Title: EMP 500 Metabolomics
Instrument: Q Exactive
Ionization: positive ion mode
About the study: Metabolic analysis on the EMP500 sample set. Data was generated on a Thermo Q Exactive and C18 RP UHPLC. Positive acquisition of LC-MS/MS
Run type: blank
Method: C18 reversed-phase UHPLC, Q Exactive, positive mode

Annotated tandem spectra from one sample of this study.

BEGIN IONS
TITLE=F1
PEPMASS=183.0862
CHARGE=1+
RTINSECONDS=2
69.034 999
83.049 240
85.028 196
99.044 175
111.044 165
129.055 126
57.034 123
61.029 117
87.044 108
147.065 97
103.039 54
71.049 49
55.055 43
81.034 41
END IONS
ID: [M+H]+ of C6H14O6. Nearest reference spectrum Mannitol, OCC(O)C(O)C(O)C(O)CO; the fit is partial, so an isomer is as likely. Isomers are not excluded. Belongs to Organic oxygen compounds > Organooxygen compounds.
Annotated peaks: 55.055 C4H7+; 57.034 C3H5O+; 61.029 C2H5O2+; 69.034 C4H5O+; 71.049 C4H7O+; 81.034 C5H5O+; 83.049 C5H7O+; 85.028 C4H5O2+ (C2H10O4 lost); 87.044 C4H7O2+ (C2H8O4 lost); 99.044 C5H7O2+ (CH8O4 lost); 103.039 C4H7O3+ (C2H8O3 lost); 111.044 C6H7O2+ (H8O4 lost); 129.055 C6H9O3+ (3 H2O lost); 147.065 C6H11O4+ (2 H2O lost)

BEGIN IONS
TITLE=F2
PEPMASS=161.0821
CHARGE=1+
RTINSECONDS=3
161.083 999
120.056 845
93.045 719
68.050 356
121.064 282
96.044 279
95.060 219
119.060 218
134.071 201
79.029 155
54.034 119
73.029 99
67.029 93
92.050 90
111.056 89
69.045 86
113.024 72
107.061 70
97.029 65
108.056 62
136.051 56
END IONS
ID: Composition C8H9N4+; not identified further. Confidence 1.00.
Annotated peaks: 54.034 C3H4N+; 67.029 C3H3N2+ (C5H6N2 lost); 68.050 C4H6N+ (C4H3N3 lost); 69.045 C3H5N2+ (C5H4N2 lost); 79.029 C4H3N2+ (C4H6N2 lost); 92.050 C6H6N+ (C2H3N3 lost); 93.045 C5H5N2+ (C3H4N2 lost); 95.060 C5H7N2+ (C3H2N2 lost); 107.061 C6H7N2+ (C2H2N2 lost); 108.056 C5H6N3+ (C3H3N lost); 119.060 C7H7N2+ (CH2N2 lost); 120.056 C6H6N3+ (C2H3N lost); 121.064 C6H7N3+•; 134.071 C7H8N3+ (HCN lost); 161.083 C8H9N4+ precursor

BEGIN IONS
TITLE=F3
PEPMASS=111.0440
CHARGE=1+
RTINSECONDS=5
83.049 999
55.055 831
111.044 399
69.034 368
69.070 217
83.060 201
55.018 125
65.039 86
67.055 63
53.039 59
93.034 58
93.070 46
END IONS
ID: Composition C6H7O2+; not identified further. Confidence 1.00. May be an in-source fragment of F1.
Annotated peaks: 53.039 C4H5+ (C2H2O2 lost); 55.018 C3H3O+ (C3H4O lost); 55.055 C4H7+ (C2O2 lost); 65.039 C5H5+ (CH2O2 lost); 67.055 C5H7+ (CO2 lost); 69.034 C4H5O+ (C2H2O lost); 83.049 C5H7O+ (CO lost); 93.034 C6H5O+ (H2O lost); 111.044 C6H7O2+ precursor

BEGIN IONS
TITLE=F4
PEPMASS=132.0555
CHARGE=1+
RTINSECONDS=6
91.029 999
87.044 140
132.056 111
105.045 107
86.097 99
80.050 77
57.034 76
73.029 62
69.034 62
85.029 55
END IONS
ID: Composition C7H6N3+; not identified further. Confidence 1.00.
Annotated peaks: 91.029 C5H3N2+ (C2H3N lost); 105.045 C6H5N2+ (HCN lost); 132.056 C7H6N3+ precursor

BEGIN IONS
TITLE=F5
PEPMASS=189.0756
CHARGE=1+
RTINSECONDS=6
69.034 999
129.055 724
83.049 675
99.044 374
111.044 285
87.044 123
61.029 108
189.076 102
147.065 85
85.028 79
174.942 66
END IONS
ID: Composition C8H13O5+; not identified further. Confidence 0.99.
Annotated peaks: 61.029 C2H5O2+; 69.034 C4H5O+; 83.049 C5H7O+; 85.028 C4H5O2+; 87.044 C4H7O2+; 99.044 C5H7O2+ (C3H6O3 lost); 111.044 C6H7O2+ (C2H6O3 lost); 129.055 C6H9O3+ (C2H4O2 lost); 147.065 C6H11O4+ (C2H2O lost); 189.076 C8H13O5+ precursor

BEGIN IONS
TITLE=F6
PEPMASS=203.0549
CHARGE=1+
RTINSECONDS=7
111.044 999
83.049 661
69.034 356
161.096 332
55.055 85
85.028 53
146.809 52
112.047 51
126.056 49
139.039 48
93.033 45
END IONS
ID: Composition C8H11O6+; not identified further. Confidence 1.00.
Annotated peaks: 55.055 C4H7+; 69.034 C4H5O+; 83.049 C5H7O+; 85.028 C4H5O2+; 93.033 C6H5O+; 111.044 C6H7O2+ (C2H4O4 lost); 139.039 C7H7O3+ (CH2O2 + H2O lost)

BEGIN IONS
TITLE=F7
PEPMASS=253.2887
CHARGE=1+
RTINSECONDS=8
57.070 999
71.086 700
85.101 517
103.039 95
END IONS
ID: Composition C18H37+; not identified further. Confidence 1.00.
Candidates for C18H38O [M+H-H2O]+, with the chance of each: octadecan-1-ol, CCCCCCCCCCCCCCCCCCO 0.47; not listed 0.53
Annotated peaks: 57.070 C4H9+; 71.086 C5H11+; 85.101 C6H13+

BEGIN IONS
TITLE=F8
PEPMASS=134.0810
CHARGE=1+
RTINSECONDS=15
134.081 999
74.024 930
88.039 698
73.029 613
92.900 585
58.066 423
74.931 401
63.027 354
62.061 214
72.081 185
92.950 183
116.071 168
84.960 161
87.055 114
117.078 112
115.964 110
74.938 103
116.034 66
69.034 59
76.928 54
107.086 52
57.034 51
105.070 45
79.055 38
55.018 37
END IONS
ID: Composition C5H12NO3+; not identified further. Confidence 0.97.
Annotated peaks: 55.018 C3H3O+ (C2H9NO2 lost); 57.034 C3H5O+ (C2H7NO2 lost); 58.066 C3H8N+ (C2H4O3 lost); 62.061 C2H8NO+ (C3H4O2 lost); 69.034 C4H5O+ (CH7NO2 lost); 72.081 C4H10N+ (CH2O3 lost); 73.029 C3H5O2+ (C2H7NO lost); 74.024 C2H4NO2+ (C3H8O lost); 88.039 C3H6NO2+ (C2H6O lost); 116.071 C5H10NO2+ (H2O lost); 134.081 C5H12NO3+ precursor

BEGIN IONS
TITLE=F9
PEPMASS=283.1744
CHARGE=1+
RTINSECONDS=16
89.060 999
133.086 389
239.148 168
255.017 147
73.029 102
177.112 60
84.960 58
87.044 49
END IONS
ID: Composition C12H27O7+; not identified further. Class: Organooxygen compounds. Possibly formed in the source. Confidence 1.00.
Annotated peaks: 73.029 C3H5O2+; 87.044 C4H7O2+; 89.060 C4H9O2+; 133.086 C6H13O3+; 177.112 C8H17O4+

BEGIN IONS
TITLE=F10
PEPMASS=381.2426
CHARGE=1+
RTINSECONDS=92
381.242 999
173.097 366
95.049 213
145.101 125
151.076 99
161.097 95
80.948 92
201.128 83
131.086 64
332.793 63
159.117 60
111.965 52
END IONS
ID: Best ion formula, uncertain: C25H33O3+. Confidence 0.88.
Annotated peaks: 95.049 C6H7O+; 131.086 C10H11+; 145.101 C11H13+; 151.076 C9H11O2+; 159.117 C12H15+; 161.097 C11H13O+; 173.097 C12H13O+; 201.128 C14H17O+; 381.242 C25H33O3+ precursor

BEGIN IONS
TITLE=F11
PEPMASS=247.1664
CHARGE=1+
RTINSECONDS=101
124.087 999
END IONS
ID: Composition C12H19N6+; not identified further. Confidence 0.97.
Annotated peaks: 124.087 C6H10N3+

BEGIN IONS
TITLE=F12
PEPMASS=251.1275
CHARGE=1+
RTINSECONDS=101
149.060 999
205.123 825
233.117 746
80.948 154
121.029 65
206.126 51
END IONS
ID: Ion C14H19O4+, likely [M+H]+ of C14H18O4; structure open. Class: Organooxygen compounds. Confidence 0.99.
Candidates for C14H18O4 [M+H]+, with the chance of each: 5-(4-ethoxyphenyl)-3-methyl-5-oxopentanoic acid, CCOc1ccc(C(=O)CC(C)CC(=O)O)cc1 0.22; 6-(4-ethoxyphenyl)-6-oxohexanoic acid, CCOc1ccc(C(=O)CCCCC(=O)O)cc1 0.17; not listed 0.61
Annotated peaks: 121.029 C7H5O2+; 149.060 C9H9O2+; 205.123 C13H17O2+ (CH2O2 lost); 233.117 C14H17O3+ (H2O lost)

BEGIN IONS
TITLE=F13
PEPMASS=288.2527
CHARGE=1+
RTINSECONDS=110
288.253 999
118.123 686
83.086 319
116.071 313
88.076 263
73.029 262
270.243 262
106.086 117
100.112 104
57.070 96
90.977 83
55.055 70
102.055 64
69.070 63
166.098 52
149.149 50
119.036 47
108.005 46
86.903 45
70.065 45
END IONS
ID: Ion C16H34NO3+, likely [M+H]+ of C16H33NO3; structure open. Confidence 0.75.
Annotated peaks: 55.055 C4H7+; 57.070 C4H9+; 69.070 C5H9+; 70.065 C4H8N+; 73.029 C3H5O2+; 83.086 C6H11+; 88.076 C4H10NO+; 100.112 C6H14N+; 102.055 C4H8NO2+; 106.086 C4H12NO2+; 116.071 C5H10NO2+; 118.123 C6H16NO+; 270.243 C16H32NO2+ (H2O lost); 288.253 C16H34NO3+ precursor

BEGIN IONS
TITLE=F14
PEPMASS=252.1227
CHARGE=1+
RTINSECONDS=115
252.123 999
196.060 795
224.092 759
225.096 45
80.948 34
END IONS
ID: Ion C13H18NO4+, likely [M+H]+ of C13H17NO4; structure open. Confidence 0.92.
Candidates for C13H17NO4 [M+H]+, with the chance of each: CCOC(=O)c1cc(C(=O)OCC)c(C)nc1C 0.56; not listed 0.44
Annotated peaks: 196.060 C9H10NO4+ (C4H8 lost); 224.092 C11H14NO4+ (C2H4 lost); 252.123 C13H18NO4+ precursor

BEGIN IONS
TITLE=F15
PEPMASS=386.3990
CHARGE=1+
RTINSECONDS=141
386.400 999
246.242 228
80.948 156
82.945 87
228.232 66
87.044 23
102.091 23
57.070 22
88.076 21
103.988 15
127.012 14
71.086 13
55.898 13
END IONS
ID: Composition C24H52NO2+; not identified further. Confidence 0.97.
Candidates for C24H52NO2 [M]+, with the chance of each: didecyl-bis(2-hydroxyethyl)azanium, CCCCCCCCCC[N+](CCO)(CCO)CCCCCCCCCC 0.30; not listed 0.70
Annotated peaks: 57.070 C4H9+; 71.086 C5H11+; 87.044 C4H7O2+; 88.076 C4H10NO+; 102.091 C5H12NO+; 228.232 C14H30NO+; 246.242 C14H32NO2+; 386.400 C24H52NO2+ precursor

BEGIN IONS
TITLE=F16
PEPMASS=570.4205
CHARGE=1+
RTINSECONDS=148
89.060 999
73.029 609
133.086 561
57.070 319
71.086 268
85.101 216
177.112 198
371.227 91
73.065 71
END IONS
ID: Level 3: related to the [M+NH4]+ ion of Polidocanol, CCCCCCCCCCCCOCCOCCOCCOCCOCCOCCOCCOCCOCCO, with -C2H6 (-30.0470 Da). So [M+NH4]+ of C28H56O10. The link is tentative.
Annotated peaks: 57.070 C4H9+; 71.086 C5H11+; 73.065 C4H9O+; 85.101 C6H13+; 89.060 C4H9O2+; 133.086 C6H13O3+; 177.112 C8H17O4+

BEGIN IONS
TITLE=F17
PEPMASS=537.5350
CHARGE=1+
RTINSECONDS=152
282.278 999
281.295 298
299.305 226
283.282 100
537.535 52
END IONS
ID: Ion C34H69N2O2+, likely [M+H]+ of C34H68N2O2; structure open. Class: Fatty Acyls. Confidence 1.00.
Candidates for C34H68N2O2 [M+H]+, with the chance of each: N-[2-(hexadecanoylamino)ethyl]hexadecanamide, CCCCCCCCCCCCCCCC(=O)NCCNC(=O)CCCCCCCCCCCCCCC 0.52; not listed 0.48
Annotated peaks: 281.295 C18H37N2+; 282.278 C18H36NO+; 299.305 C18H39N2O+; 537.535 C34H69N2O2+ precursor

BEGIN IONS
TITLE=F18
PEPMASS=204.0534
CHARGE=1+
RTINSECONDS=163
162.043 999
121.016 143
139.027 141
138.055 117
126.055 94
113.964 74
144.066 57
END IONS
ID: Composition C8H11KN3O+; not identified further. This ion alone may not settle the call. Confidence 0.97.
Annotated peaks: 121.016 C4H6KN2+ (C4H5NO lost); 139.027 C4H8KN2O+ (C4H3N lost); 162.043 C6H9KN3+ (C2H2O lost)
